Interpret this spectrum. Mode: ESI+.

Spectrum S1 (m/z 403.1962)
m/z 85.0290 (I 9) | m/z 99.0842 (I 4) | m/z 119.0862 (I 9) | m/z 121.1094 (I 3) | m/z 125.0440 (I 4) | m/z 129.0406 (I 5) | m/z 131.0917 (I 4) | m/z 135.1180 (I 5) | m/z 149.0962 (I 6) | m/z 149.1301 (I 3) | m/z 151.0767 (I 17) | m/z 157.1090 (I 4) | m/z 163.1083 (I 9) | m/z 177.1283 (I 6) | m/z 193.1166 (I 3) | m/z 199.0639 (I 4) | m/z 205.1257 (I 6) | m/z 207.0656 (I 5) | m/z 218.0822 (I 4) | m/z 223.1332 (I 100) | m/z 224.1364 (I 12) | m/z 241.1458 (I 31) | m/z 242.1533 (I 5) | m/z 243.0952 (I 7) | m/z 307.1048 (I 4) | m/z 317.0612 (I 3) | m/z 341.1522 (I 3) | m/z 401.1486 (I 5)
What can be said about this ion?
Ion C19H31O9+, likely [M+H]+ of C19H30O9; structure open. Estimated probability 0.93. Observed at 1.0 min.
Assigned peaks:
m/z 85.0290 C4H5O2+
m/z 119.0862 C9H11+
m/z 125.0440 C3H9O5+
m/z 149.0962 C10H13O+
m/z 207.0656 C11H11O4+ loss of C8H20O5
m/z 223.1332 C13H19O3+ loss of C6H12O6
